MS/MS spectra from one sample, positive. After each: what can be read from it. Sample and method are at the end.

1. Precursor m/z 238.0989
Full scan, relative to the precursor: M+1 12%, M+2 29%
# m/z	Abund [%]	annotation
89.039	8	C7H5+ loss of C6H12ClNO
115.055	6	C9H7+ loss of C4H10ClNO
116.050	6
125.016	100	C7H6Cl+ loss of C6H11NO
128.062	13	C10H8+•
129.071	12	C10H9+ loss of C3H8ClNO
234.250	8
238.100	18	C13H17ClNO+ precursor
Which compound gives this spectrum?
Formula C13H16ClNO, ion [M+H]+. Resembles Ketamine (CNC1(c2ccccc2Cl)CCCCC1=O) but not peak for peak; possibly an isomer. Compound class: Benzenoids > Benzene and substituted derivatives. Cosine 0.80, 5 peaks. RT 1842 s. Collision energy 53.

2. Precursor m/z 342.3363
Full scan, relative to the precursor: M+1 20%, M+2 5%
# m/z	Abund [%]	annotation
57.070	22	C4H9+
67.932	12
71.086	16	C5H11+
283.264	52	C18H35O2+ loss of C3H9N
342.338	100	C21H44NO2+ precursor
Which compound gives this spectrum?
Ion formula C21H44NO2+; adduct and structure open. RT 1913 s. Collision energy 53.
Candidates for C21H44NO2 [M]+, with the chance of each: hexadecanoylcholine, CCCCCCCCCCCCCCCC(=O)OCC[N+](C)(C)C, p=37% | CCC(C)(CC)CC(C)(C(=O)OCC[N+](C)(C)C)C(C)(CC)CC, p=4% | not listed, p=59%

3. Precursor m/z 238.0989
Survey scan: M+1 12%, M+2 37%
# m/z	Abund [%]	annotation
89.039	11	C7H5+ loss of C6H12ClNO
115.054	13	C9H7+ loss of C4H10ClNO
125.016	100	C7H6Cl+ loss of C6H11NO
128.062	11	C10H8+•
129.070	6	C10H9+ loss of C3H8ClNO
163.031	9	C10H8Cl+ loss of C3H9NO
179.063	8	C11H12Cl+ loss of C2H5NO
209.110	6
220.088	9
238.100	13	C13H17ClNO+ precursor
What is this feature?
Ion formula C13H17ClNO+; adduct and structure open. Likely class: Benzene and substituted derivatives. RT 1863 s. Collision energy 53.

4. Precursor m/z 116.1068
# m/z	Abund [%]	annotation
70.029	7
70.066	100	C4H8N+ loss of C2H6O
71.013	57
88.040	30
104.972	7
Identity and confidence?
Ion formula C6H14NO+; adduct and structure open. RT 1910 s. Collision energy 53.

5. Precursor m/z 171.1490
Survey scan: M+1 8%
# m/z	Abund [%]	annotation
50.065	42
55.055	58	C4H7+ loss of C5H12N2O
72.045	100	C3H6NO+ loss of C6H13N
91.952	59
Which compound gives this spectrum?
Ion formula C9H19N2O+; adduct and structure open. RT 1842 s. Collision energy 53.

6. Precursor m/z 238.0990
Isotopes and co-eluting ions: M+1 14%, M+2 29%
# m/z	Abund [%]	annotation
89.039	9	C7H5+ loss of C6H12ClNO
91.951	14
115.055	8	C9H7+ loss of C4H10ClNO
116.063	9
125.016	100	C7H6Cl+ loss of C6H11NO
128.063	16	C10H8+•
157.925	8
176.217	8
179.063	13	C11H12Cl+ loss of C2H5NO
238.100	20	C13H17ClNO+ precursor
What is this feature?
Ion formula C13H17ClNO+; adduct and structure open. Likely class: Benzene and substituted derivatives. RT 1885 s. Collision energy 53.

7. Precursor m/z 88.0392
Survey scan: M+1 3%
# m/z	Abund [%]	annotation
67.028	3
70.065	8
71.013	100	C3H3O2+ loss of NH3
88.040	23	C3H6NO2+ precursor
Annotation?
Ion formula C3H6NO2+; adduct and structure open. RT 1913 s. Collision energy 53.

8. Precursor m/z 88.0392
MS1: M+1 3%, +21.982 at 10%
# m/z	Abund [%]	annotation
58.066	4
62.971	3
70.029	6	C3H4NO+ loss of H2O
70.065	7
71.013	100	C3H3O2+ loss of NH3
88.040	23	C3H6NO2+ precursor
Best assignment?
Ion formula C3H6NO2+; adduct and structure open. RT 1891 s. Collision energy 53.

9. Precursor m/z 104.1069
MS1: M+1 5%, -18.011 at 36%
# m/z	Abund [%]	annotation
58.066	61	C3H8N+ loss of C2H6O
60.081	39	C3H10N+ loss of C2H4O
75.998	7
104.107	100	C5H14NO+ precursor
Which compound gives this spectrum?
Ion formula C5H14NO+; adduct and structure open. Likely class: Organonitrogen compounds. RT 1852 s. Collision energy 53.

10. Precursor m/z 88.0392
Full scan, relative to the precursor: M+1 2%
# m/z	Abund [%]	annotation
58.066	8
59.073	4
62.898	3
70.029	5	C3H4NO+ loss of H2O
70.066	11
71.013	100	C3H3O2+ loss of NH3
83.944	3
88.040	19	C3H6NO2+ precursor
Annotation?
Ion formula C3H6NO2+; adduct and structure open. RT 1827 s. Collision energy 53.

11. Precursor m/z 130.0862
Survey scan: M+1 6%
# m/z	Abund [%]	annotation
69.939	42
71.013	74	C3H3O2+ loss of C3H9N
88.040	100	C3H6NO2+ loss of C3H6
93.989	43
Identity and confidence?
Ion formula C6H12NO2+; adduct and structure open. RT 1895 s. Collision energy 53.

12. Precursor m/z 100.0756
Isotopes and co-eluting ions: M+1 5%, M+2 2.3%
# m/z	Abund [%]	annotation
58.066	100	C3H8N+ loss of C2H2O
59.073	41
61.040	73
61.944	13
68.060	16
87.068	31
Identity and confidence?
Ion formula C5H10NO+; adduct and structure open. RT 1917 s. Collision energy 53.

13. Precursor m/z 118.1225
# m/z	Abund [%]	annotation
55.055	44	C4H7+ loss of C2H9NO
58.066	60	C3H8N+ loss of C3H8O
59.073	30
60.927	13
63.086	14
72.081	100	C4H10N+ loss of C2H6O
91.044	16
118.123	28	C6H16NO+ precursor
Best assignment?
Ion formula C6H16NO+; adduct and structure open. Likely class: Organonitrogen compounds. RT 1846 s. Collision energy 53.
Candidates for C6H16NO [M]+, with the chance of each: 2-methylcholine, CC(O)C[N+](C)(C)C, p=10% | not listed, p=90%

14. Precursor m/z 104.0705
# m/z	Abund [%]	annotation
58.066	50	C3H8N+ loss of CH2O2
60.081	100	C3H10N+ loss of CO2
85.965	8
Identity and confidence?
Likely formula C4H9NO2 ([M+H]+, ion C4H10NO2+). RT 1910 s. Collision energy 53.
Candidates for C4H9NO2 [M+H]+, with the chance of each: N-Ethylglycine, CCNCC(=O)O, p=26% | Dimethylglycine, CN(C)CC(=O)O, p=6% | propylcarbamic acid, CCCNC(=O)O, p=5% | not listed, p=63%

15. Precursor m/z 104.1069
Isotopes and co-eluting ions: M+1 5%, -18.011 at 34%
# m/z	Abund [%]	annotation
52.938	3
58.066	30	C3H8N+ loss of C2H6O
60.081	43	C3H10N+ loss of C2H4O
104.107	100	C5H14NO+ precursor
Best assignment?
Ion formula C5H14NO+; adduct and structure open. RT 1916 s. Collision energy 53.

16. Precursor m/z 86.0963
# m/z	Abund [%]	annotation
56.050	33	C3H6N+ loss of C2H6
58.066	80	C3H8N+ loss of C2H4
71.073	100
86.097	90	C5H12N+ precursor
Best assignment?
Ion formula C5H12N+; adduct and structure open. Likely class: Organonitrogen compounds. RT 1920 s. Collision energy 53.

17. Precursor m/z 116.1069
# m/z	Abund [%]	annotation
70.065	100	C4H8N+ loss of C2H6O
71.013	55
88.040	44
Identity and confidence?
Ion formula C6H14NO+; adduct and structure open. RT 1885 s. Collision energy 53.

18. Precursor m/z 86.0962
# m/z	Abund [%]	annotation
56.050	40	C3H6N+ loss of C2H6
56.969	14
58.066	41	C3H8N+ loss of C2H4
71.073	100
82.994	14
86.097	86	C5H12N+ precursor
Which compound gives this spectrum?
Ion formula C5H12N+; adduct and structure open. Likely class: Organonitrogen compounds. RT 1856 s. Collision energy 53.

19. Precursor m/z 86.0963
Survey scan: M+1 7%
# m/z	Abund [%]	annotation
52.953	13
56.050	22	C3H6N+ loss of C2H6
58.066	60	C3H8N+ loss of C2H4
71.073	76
86.097	100	C5H12N+ precursor
Identity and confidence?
Ion formula C5H12N+; adduct and structure open. Likely class: Organonitrogen compounds. RT 1877 s. Collision energy 53.

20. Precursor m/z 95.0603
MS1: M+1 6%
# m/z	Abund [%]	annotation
54.034	100	C3H4N+ loss of C2H3N
55.042	3
91.950	3
Identity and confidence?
Ion formula C5H7N2+; adduct and structure open. RT 1881 s. Collision energy 53.

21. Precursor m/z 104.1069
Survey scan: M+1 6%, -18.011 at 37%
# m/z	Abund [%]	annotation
58.066	15	C3H8N+ loss of C2H6O
60.081	23	C3H10N+ loss of C2H4O
75.981	2
104.107	100	C5H14NO+ precursor
What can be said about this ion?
Ion formula C5H14NO+; adduct and structure open. Likely class: Organonitrogen compounds. RT 1831 s. Collision energy 53.

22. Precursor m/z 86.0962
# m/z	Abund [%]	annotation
56.050	24	C3H6N+ loss of C2H6
58.066	47	C3H8N+ loss of C2H4
71.025	10
71.073	100
86.097	80	C5H12N+ precursor
What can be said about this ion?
Ion formula C5H12N+; adduct and structure open. Likely class: Organonitrogen compounds. RT 1899 s. Collision energy 53.

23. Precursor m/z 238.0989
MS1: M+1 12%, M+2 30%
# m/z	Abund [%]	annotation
89.039	8	C7H5+ loss of C6H12ClNO
105.016	8
115.055	14	C9H7+ loss of C4H10ClNO
125.016	100	C7H6Cl+ loss of C6H11NO
128.063	20	C10H8+•
165.011	8	C9H6ClO+ loss of C4H11N
238.100	19	C13H17ClNO+ precursor
What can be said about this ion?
C13H16ClNO, [M+H]+: Ketamine or an isomer (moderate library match). C1CCC(NC)(c2ccccc2Cl)C(=O)C1. Class: Benzene and substituted derivatives. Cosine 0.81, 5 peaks. RT 1906 s. Collision energy 53.

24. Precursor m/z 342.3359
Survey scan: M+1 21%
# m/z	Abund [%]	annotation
57.070	48	C4H9+
67.984	27
83.048	33
283.265	100	C18H35O2+ loss of C3H9N
315.021	30
342.338	93	C21H44NO2+ precursor
What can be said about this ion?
Ion formula C21H44NO2+; adduct and structure open. RT 1821 s. Collision energy 53.
Candidates for C21H44NO2 [M]+, with the chance of each: hexadecanoylcholine, CCCCCCCCCCCCCCCC(=O)OCC[N+](C)(C)C, p=27% | not listed, p=73%

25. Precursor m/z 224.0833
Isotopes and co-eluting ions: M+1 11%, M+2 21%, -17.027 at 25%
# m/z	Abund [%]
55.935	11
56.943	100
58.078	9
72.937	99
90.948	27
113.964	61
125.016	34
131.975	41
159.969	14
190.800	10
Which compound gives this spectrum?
Unassigned. RT 1821 s. Collision energy 53.

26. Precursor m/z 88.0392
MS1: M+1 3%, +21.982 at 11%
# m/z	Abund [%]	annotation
70.065	7
71.013	100	C3H3O2+ loss of NH3
80.945	3
88.039	18	C3H6NO2+ precursor
What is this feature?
Ion formula C3H6NO2+; adduct and structure open. RT 1849 s. Collision energy 53.

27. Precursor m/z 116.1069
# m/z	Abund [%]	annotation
65.999	8
70.065	100	C4H8N+ loss of C2H6O
71.013	47
81.104	8
88.040	40
101.960	9
Annotation?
Ion formula C6H14NO+; adduct and structure open. RT 1842 s. Collision energy 53.

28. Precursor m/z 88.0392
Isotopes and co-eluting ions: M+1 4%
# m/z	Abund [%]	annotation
56.050	2
58.995	2
70.065	11
71.013	100	C3H3O2+ loss of NH3
88.039	18	C3H6NO2+ precursor
Annotation?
Ion formula C3H6NO2+; adduct and structure open. RT 1870 s. Collision energy 53.

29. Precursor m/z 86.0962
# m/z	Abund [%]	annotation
51.978	8
56.050	30	C3H6N+ loss of C2H6
58.066	27	C3H8N+ loss of C2H4
71.073	100
86.097	80	C5H12N+ precursor
Identity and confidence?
Ion formula C5H12N+; adduct and structure open. Likely class: Organonitrogen compounds. RT 1835 s. Collision energy 53.

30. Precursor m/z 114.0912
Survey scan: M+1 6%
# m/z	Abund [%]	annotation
55.055	45	C4H7+ loss of C2H5NO
60.045	44	C2H6NO+ loss of C4H6
78.013	33
114.092	100	C6H12NO+ precursor
Which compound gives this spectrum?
Ion formula C6H12NO+; adduct and structure open. RT 1903 s. Collision energy 53.
Candidates for C6H11NO [M+H]+, with the chance of each: 1-cyclobutyloxyethenamine, C=C(N)OC1CCC1, p=27% | cyclobutyl ethanimidate, CC(=N)OC1CCC1, p=6% | not listed, p=67%

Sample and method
Source: Rattus norvegicus
Acquired on: Thermo Q Exactive Orbitrap
Treatment: vehicle (saline)
Material: serum
Time: 3 weeks treatment
Health: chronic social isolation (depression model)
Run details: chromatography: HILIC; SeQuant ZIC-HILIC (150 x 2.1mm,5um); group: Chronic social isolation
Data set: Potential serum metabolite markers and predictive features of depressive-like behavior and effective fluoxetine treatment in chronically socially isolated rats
